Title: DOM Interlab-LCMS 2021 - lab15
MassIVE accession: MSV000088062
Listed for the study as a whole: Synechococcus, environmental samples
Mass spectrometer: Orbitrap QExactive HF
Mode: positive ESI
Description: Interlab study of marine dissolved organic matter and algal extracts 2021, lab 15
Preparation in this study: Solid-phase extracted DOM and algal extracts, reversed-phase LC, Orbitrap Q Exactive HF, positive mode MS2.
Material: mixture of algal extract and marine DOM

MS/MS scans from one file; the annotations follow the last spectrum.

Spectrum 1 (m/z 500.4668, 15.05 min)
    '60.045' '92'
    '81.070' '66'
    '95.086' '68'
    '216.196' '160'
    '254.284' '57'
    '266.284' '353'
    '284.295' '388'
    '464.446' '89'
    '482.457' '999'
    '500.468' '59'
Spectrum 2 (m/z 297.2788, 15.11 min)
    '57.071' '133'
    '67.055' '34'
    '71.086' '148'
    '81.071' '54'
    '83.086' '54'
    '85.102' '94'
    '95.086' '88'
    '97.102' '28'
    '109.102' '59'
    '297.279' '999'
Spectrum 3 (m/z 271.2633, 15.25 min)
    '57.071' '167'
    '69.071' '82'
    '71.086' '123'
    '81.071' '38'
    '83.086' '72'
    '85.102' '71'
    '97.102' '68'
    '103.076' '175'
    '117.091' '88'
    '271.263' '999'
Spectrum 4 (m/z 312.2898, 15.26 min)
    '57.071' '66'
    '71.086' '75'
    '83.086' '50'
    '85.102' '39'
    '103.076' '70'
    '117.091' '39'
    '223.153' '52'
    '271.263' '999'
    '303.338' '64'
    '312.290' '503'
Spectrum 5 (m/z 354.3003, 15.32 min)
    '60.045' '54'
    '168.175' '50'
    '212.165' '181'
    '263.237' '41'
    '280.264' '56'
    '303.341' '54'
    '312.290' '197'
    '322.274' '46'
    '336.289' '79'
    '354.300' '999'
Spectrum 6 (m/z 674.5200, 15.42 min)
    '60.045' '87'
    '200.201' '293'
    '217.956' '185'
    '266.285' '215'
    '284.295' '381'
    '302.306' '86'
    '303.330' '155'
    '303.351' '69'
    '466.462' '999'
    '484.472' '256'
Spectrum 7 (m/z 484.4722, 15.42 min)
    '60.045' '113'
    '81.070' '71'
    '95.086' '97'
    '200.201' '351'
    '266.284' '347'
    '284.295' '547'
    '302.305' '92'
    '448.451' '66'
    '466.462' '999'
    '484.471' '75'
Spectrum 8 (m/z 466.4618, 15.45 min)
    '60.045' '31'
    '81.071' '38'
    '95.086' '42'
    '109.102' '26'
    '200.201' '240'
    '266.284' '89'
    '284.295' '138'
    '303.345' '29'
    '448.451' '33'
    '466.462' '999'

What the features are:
1 (500.4668): Composition C30H62NO4+; not identified further. Class: Sphingolipids.
Assigned peaks: 500.468: precursor | 482.457: C30H60NO3+ (H2O lost) | 464.446: C30H58NO2+ (2 H2O lost) | 284.295: C18H38NO+ | 266.284: C18H36N+ | 254.284: C17H36N+ | 216.196: C12H26NO2+ | 95.086: C7H11+ | 81.070: C6H9+ | 60.045: C2H6NO+
2 (297.2788): Composition C19H37O2+; not identified further.
Assigned peaks: 297.279: precursor | 109.102: C8H13+ (C11H24O2 lost) | 97.102: C7H13+ | 95.086: C7H11+ | 85.102: C6H13+ | 83.086: C6H11+ | 81.071: C6H9+ | 71.086: C5H11+ | 67.055: C5H7+ | 57.071: C4H9+
3 (271.2633): Composition C17H35O2+; not identified further. Class: Fatty Acyls. May be an in-source fragment of 4.
Assigned peaks: 271.263: precursor | 117.091: C6H13O2+ (C11H22 lost) | 103.076: C5H11O2+ (C12H24 lost) | 97.102: C7H13+ (C10H22O2 lost) | 85.102: C6H13+ (C11H22O2 lost) | 83.086: C6H11+ (C11H24O2 lost) | 81.071: C6H9+ (C11H26O2 lost) | 71.086: C5H11+ | 69.071: C5H9+ | 57.071: C4H9+
4 (312.2898): Best ion formula, uncertain: C19H38NO2+.
Assigned peaks: 312.290: precursor | 271.263: C17H35O2+ (C2H3N lost) | 103.076: C5H11O2+ | 83.086: C6H11+ | 71.086: C5H11+ | 57.071: C4H9+
5 (354.3003): Composition C21H40NO3+; not identified further. Estimated probability 0.99.
Assigned peaks: 354.300: precursor | 322.274: C20H36NO2+ (CH4O lost) | 312.290: C19H38NO2+ (C2H2O lost) | 280.264: C18H34NO+ (C3H6O2 lost) | 263.237: C18H31O+ (C3H9NO2 lost) | 212.165: C12H22NO2+ (C9H18O lost) | 168.175: C11H22N+ (C10H18O3 lost) | 60.045: C2H6NO+
6 (674.5200): C37H72NO9+; most likely C37H71NO9 as [M+H]+. No structure assigned. Class: Sphingolipids.
Assigned peaks: 466.462: C30H60NO2+ | 302.306: C18H40NO2+ | 284.295: C18H38NO+ | 266.285: C18H36N+ | 200.201: C12H26NO+ | 60.045: C2H6NO+
7 (484.4722): Composition C30H62NO3+; not identified further. Class: Sphingolipids.
Assigned peaks: 484.471: precursor | 466.462: C30H60NO2+ (H2O lost) | 284.295: C18H38NO+ | 266.284: C18H36N+ | 200.201: C12H26NO+ | 95.086: C7H11+ | 81.070: C6H9+ | 60.045: C2H6NO+
8 (466.4618): [M+H-H2O]+ of Cer 30:0;O2, C30H61NO3.
Assigned peaks: 466.462: precursor | 284.295: C18H38NO+ (C12H22O lost) | 266.284: C18H36N+ | 200.201: C12H26NO+ | 109.102: C8H13+ | 95.086: C7H11+ | 81.071: C6H9+ | 60.045: C2H6NO+
